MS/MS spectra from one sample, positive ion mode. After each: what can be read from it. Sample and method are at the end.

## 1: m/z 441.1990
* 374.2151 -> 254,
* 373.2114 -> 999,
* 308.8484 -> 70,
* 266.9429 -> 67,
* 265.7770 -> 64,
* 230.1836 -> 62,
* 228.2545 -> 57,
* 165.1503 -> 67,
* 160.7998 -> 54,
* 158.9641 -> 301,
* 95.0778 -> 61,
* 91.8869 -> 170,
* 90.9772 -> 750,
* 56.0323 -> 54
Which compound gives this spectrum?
No annotation. It comes off at 6.5 min.

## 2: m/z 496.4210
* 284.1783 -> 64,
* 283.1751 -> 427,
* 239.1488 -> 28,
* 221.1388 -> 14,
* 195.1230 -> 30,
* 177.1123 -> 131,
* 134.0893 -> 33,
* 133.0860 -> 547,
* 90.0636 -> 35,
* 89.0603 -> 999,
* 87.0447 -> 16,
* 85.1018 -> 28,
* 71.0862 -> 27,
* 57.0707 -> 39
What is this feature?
C26H58NO7+; most likely C26H54O7 as [M+NH4]+. No structure assigned. It comes off at 6.6 min.
Ranked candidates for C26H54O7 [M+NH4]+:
- 3,6,9,12,15,18-Hexaoxadotriacontan-1-ol, CCCCCCCCCCCCCCOCCOCCOCCOCCOCCOCCO, p=0.30
- CCCCCCCCCCCCC(C)OCCOCCOCCOCCOCCOCCO (in silico), p=0.07
- not listed, p=0.63
Peaks:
- 283.1751 = C12H27O7+

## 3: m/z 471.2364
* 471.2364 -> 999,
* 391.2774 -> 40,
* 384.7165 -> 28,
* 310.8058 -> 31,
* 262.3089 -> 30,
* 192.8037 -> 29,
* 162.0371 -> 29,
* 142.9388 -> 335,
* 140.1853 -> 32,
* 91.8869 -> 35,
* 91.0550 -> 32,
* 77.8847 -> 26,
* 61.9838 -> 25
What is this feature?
Not annotated. It comes off at 6.6 min.

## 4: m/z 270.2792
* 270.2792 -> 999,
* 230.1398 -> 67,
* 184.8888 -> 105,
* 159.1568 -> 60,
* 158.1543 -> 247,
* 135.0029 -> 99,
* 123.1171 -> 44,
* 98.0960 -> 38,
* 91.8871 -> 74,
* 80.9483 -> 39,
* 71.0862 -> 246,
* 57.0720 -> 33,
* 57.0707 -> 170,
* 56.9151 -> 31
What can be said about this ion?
C17H36NO+; most likely C17H35NO as [M+H]+. No structure assigned. It comes off at 6.6 min.
Ranked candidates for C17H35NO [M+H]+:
- N-octylnonanamide, CCCCCCCCNC(=O)CCCCCCCC, p=0.14
- N,N-bis(2-ethylhexyl)formamide, CCCCC(CC)CN(C=O)CC(CC)CCCC, p=0.12
- N,N-dioctylformamide, CCCCCCCCN(C=O)CCCCCCCC, p=0.04
- 7-methyl-N-octyloctanamide, CCCCCCCCNC(=O)CCCCCC(C)C, p=0.04
- not listed, p=0.66
Peaks:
- 270.2792 = C17H36NO+ (precursor)
- 158.1543 = C9H20NO+
- 123.1171 = C9H15+
- 98.0960 = C6H12N+
- 71.0862 = C5H11+
- 57.0707 = C4H9+

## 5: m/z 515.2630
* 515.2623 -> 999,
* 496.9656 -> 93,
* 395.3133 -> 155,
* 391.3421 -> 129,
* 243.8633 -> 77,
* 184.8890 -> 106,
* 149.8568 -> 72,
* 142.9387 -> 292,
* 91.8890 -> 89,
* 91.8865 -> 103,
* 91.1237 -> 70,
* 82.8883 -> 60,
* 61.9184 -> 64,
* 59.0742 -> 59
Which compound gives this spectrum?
Unknown. It comes off at 6.7 min.

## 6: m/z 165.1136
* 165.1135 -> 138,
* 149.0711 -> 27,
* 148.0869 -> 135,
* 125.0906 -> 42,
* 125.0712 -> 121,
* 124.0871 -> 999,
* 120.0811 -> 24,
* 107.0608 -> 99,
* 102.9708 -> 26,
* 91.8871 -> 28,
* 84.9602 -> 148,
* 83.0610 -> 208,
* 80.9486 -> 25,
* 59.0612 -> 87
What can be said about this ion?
Composition C8H13N4+; not identified further. It comes off at 6.7 min.
Peaks:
- 165.1135 = C8H13N4+ (precursor)
- 148.0869 = C8H10N3+ loss of NH3
- 124.0871 = C6H10N3+ loss of C2H3N
- 107.0608 = C6H7N2+ loss of C2H6N2
- 83.0610 = C4H7N2+ loss of C4H6N2
- 59.0612 = C2H7N2+

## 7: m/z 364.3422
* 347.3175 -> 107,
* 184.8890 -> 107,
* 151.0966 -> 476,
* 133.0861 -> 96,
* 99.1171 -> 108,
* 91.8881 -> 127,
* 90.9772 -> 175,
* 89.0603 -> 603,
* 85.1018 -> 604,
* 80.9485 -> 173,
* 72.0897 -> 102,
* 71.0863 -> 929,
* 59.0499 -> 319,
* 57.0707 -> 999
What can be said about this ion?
C20H46NO4+; most likely C20H42O4 as [M+NH4]+. No structure assigned. It comes off at 6.8 min.
Ranked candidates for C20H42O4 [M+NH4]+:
- 2-[2-(2-tetradecoxyethoxy)ethoxy]ethanol, CCCCCCCCCCCCCCOCCOCCOCCO, p=0.44
- not listed, p=0.56
Peaks:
- 347.3175 = C20H43O4+ loss of NH3
- 151.0966 = C6H15O4+
- 99.1171 = C7H15+
- 85.1018 = C6H13+
- 71.0863 = C5H11+
- 59.0499 = C3H7O+
- 57.0707 = C4H9+

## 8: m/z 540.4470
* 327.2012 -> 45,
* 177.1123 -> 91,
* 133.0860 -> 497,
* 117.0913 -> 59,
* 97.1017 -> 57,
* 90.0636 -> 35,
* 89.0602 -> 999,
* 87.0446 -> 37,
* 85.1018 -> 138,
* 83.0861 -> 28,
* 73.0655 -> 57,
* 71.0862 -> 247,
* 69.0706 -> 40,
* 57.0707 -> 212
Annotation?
C28H62NO8+; most likely C28H58O8 as [M+NH4]+. No structure assigned. It comes off at 6.8 min.
Ranked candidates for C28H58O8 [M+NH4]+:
- CCCCCCCCCCCCCCOCCOCCOCCOCCOCCOCCOCCO, p=0.48
- not listed, p=0.52
Peaks:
- 117.0913 = C6H13O2+
- 97.1017 = C7H13+
- 85.1018 = C6H13+
- 73.0655 = C4H9O+
- 71.0862 = C5H11+
- 69.0706 = C5H9+
- 57.0707 = C4H9+

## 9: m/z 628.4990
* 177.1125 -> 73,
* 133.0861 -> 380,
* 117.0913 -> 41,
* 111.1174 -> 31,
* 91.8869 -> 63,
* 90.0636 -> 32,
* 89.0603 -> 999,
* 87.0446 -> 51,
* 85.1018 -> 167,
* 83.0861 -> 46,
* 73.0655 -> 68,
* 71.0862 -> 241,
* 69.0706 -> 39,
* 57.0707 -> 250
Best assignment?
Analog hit: Polidocanol | CCCCCCCCCCCCOCCOCCOCCOCCOCCOCCOCCOCCOCCO | [M+NH4]+ | delta +28.0313 | +C2H4. Likely C32H66O10, observed as [M+NH4]+. Probably C2H4 more (chain two carbons longer, or two methyls); the site is not known. The link is tentative. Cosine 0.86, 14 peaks. It comes off at 6.8 min.
Peaks:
- 177.1125 = C8H17O4+
- 133.0861 = C6H13O3+
- 117.0913 = C6H13O2+
- 111.1174 = C8H15+
- 89.0603 = C4H9O2+
- 87.0446 = C4H7O2+
- 85.1018 = C6H13+
- 83.0861 = C6H11+
- 73.0655 = C4H9O+
- 71.0862 = C5H11+
- 69.0706 = C5H9+
- 57.0707 = C4H9+

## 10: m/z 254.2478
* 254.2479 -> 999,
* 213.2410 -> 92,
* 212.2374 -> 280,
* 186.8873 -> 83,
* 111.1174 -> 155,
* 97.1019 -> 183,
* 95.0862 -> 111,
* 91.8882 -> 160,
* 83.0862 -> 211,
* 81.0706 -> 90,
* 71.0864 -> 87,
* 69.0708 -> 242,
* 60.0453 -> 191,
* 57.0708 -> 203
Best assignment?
Composition C16H32NO+; not identified further. It comes off at 6.9 min.
Ranked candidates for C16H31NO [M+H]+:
- N-[(E)-tetradec-2-enyl]acetamide, CCCCCCCCCCCC=CCNC(C)=O, p=0.22
- not listed, p=0.78
Peaks:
- 254.2479 = C16H32NO+ (precursor)
- 212.2374 = C14H30N+ loss of C2H2O
- 111.1174 = C8H15+
- 97.1019 = C7H13+
- 95.0862 = C7H11+
- 83.0862 = C6H11+
- 81.0706 = C6H9+
- 71.0864 = C5H11+
- 69.0708 = C5H9+
- 60.0453 = C2H6NO+
- 57.0708 = C4H9+

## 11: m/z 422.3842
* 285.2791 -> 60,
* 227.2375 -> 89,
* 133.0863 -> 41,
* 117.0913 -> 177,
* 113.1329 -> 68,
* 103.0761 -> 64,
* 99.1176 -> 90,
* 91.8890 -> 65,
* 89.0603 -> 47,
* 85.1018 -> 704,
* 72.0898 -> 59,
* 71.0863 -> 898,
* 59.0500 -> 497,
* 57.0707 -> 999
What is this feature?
C23H52NO5+; most likely C23H48O5 as [M+NH4]+. No structure assigned. It comes off at 7.0 min.
Ranked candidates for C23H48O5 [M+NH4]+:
- CCCCCCCCCCCCOCC(C)OCC(C)OCC(C)OCCO (in silico), p=0.14
- CCCCCCCCCCCCOCC(C)OCC(C)OCCOCC(C)O (in silico), p=0.03
- not listed, p=0.83
Peaks:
- 227.2375 = C15H31O+
- 117.0913 = C6H13O2+
- 113.1329 = C8H17+
- 103.0761 = C5H11O2+
- 99.1176 = C7H15+
- 85.1018 = C6H13+
- 71.0863 = C5H11+
- 59.0500 = C3H7O+
- 57.0707 = C4H9+

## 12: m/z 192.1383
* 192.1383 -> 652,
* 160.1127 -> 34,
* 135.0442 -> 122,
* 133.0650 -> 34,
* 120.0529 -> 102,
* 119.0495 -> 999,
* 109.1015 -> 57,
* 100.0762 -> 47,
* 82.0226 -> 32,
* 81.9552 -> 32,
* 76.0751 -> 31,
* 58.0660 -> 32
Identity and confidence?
Composition C12H18NO+; not identified further. It comes off at 7.0 min.
Peaks:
- 192.1383 = C12H18NO+ (precursor)
- 119.0495 = C8H7O+ loss of C4H11N
- 109.1015 = C8H13+ loss of C4H5NO
- 100.0762 = C5H10NO+ loss of C7H8

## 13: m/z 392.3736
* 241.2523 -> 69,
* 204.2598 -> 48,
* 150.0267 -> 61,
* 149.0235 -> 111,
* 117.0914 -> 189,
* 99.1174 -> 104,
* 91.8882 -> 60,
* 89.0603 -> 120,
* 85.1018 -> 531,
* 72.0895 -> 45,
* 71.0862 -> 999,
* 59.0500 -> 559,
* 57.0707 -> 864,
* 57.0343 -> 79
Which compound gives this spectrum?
C22H50NO4+; most likely C22H46O4 as [M+NH4]+. No structure assigned. It comes off at 7.3 min.
Ranked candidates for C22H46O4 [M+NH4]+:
- CCCCCCCCCCCCCOCC(C)OCC(C)OCC(C)O (in silico), p=0.10
- not listed, p=0.90
Peaks:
- 117.0914 = C6H13O2+
- 99.1174 = C7H15+
- 85.1018 = C6H13+
- 71.0862 = C5H11+
- 59.0500 = C3H7O+
- 57.0707 = C4H9+
- 57.0343 = C3H5O+

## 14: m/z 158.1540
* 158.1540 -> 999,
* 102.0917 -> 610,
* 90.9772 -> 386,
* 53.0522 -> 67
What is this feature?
C9H20NO+; most likely C9H19NO as [M+H]+. No structure assigned. It comes off at 7.5 min.
Peaks:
- 158.1540 = C9H20NO+ (precursor)
- 102.0917 = C5H12NO+ loss of C4H8

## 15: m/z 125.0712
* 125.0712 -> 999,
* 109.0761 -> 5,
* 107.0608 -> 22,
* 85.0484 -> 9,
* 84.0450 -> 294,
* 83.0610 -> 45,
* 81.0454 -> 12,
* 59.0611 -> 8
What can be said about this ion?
Composition C6H9N2O+; not identified further. It comes off at 7.5 min.
Peaks:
- 125.0712 = C6H9N2O+ (precursor)
- 107.0608 = C6H7N2+ loss of H2O
- 84.0450 = C4H6NO+ loss of C2H3N
- 83.0610 = C4H7N2+ loss of C2H2O
- 81.0454 = C4H5N2+ loss of C2H4O

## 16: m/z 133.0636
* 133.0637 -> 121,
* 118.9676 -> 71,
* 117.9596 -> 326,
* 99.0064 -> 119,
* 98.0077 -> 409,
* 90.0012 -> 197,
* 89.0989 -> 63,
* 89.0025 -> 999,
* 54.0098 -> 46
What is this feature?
Unassigned. It comes off at 7.6 min.

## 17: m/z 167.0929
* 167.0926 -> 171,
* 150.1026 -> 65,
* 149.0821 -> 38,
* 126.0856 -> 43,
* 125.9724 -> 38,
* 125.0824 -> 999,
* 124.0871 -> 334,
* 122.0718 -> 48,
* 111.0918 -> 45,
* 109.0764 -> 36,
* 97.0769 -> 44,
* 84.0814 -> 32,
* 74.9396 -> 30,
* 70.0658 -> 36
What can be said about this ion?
C7H11N4O+; most likely C7H10N4O as [M+H]+. No structure assigned. It comes off at 7.7 min.
Ranked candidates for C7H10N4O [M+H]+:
- CC(=O)Nc1nc(C)nc(C)n1 (in silico), p=0.06
- CC(=O)Nc1nnc(C)c(C)n1 (in silico), p=0.05
- N-[6-(methylamino)pyrimidin-4-yl]acetamide, CNc1cc(NC(C)=O)ncn1, p=0.04
- not listed, p=0.85
Peaks:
- 167.0926 = C7H11N4O+ (precursor)
- 125.0824 = C5H9N4+ loss of C2H2O
- 124.0871 = C6H10N3+ loss of HNCO
- 122.0718 = C6H8N3+ loss of CH3NO
- 111.0918 = C6H11N2+ loss of CN2O
- 97.0769 = C5H9N2+ loss of C2H2N2O

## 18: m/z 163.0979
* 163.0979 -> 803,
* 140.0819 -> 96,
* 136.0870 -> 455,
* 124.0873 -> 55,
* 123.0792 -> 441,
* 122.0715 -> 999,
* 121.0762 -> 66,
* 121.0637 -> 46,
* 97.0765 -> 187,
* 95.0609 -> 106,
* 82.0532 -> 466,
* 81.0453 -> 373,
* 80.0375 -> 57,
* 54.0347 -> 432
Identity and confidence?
Composition C8H11N4+; not identified further. It comes off at 7.8 min.
Peaks:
- 163.0979 = C8H11N4+ (precursor)
- 136.0870 = C7H10N3+ loss of HCN
- 124.0873 = C6H10N3+ loss of C2HN
- 123.0792 = C6H9N3+•
- 122.0715 = C6H8N3+ loss of C2H3N
- 121.0762 = C7H9N2+ loss of CH2N2
- 97.0765 = C5H9N2+ loss of C3H2N2
- 95.0609 = C5H7N2+ loss of C3H4N2
- 81.0453 = C4H5N2+ loss of C4H6N2
- 54.0347 = C3H4N+

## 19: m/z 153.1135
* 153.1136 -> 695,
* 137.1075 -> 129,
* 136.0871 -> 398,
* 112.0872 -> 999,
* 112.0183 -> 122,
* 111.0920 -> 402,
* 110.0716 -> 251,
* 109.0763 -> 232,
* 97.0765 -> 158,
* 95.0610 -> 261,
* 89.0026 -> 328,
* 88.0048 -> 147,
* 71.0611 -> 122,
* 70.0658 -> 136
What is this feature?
Composition C7H13N4+; not identified further. It comes off at 7.8 min.
Peaks:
- 153.1136 = C7H13N4+ (precursor)
- 136.0871 = C7H10N3+ loss of NH3
- 112.0872 = C5H10N3+ loss of C2H3N
- 111.0920 = C6H11N2+ loss of CH2N2
- 110.0716 = C5H8N3+ loss of C2H5N
- 109.0763 = C6H9N2+ loss of CH4N2
- 97.0765 = C5H9N2+ loss of C2H4N2
- 95.0610 = C5H7N2+ loss of C2H6N2
- 71.0611 = C3H7N2+ loss of C4H6N2
- 70.0658 = C4H8N+ loss of C3H5N3

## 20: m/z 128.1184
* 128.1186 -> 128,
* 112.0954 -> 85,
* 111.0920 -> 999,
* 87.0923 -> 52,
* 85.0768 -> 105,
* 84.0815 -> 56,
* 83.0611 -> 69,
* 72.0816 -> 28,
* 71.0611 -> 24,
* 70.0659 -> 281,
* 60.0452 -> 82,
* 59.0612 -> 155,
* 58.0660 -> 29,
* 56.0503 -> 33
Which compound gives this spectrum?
Composition C6H14N3+; not identified further. It comes off at 7.8 min.
Ranked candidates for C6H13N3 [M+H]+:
- 2-(2-methyl-4,5-dihydroimidazol-1-yl)ethanamine, CC1=NCCN1CCN, p=0.10
- not listed, p=0.90
Peaks:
- 128.1186 = C6H14N3+ (precursor)
- 111.0920 = C6H11N2+ loss of NH3
- 87.0923 = C4H11N2+ loss of C2H3N
- 85.0768 = C4H9N2+ loss of C2H5N
- 84.0815 = C5H10N+ loss of CH4N2
- 83.0611 = C4H7N2+ loss of C2H7N
- 70.0659 = C4H8N+ loss of C2H6N2
- 59.0612 = C2H7N2+ loss of C4H7N

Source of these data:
Species: Homo sapiens
Acquired on: Q Exactive
Study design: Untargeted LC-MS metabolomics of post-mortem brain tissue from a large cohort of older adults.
This injection: material: brain tissue
Data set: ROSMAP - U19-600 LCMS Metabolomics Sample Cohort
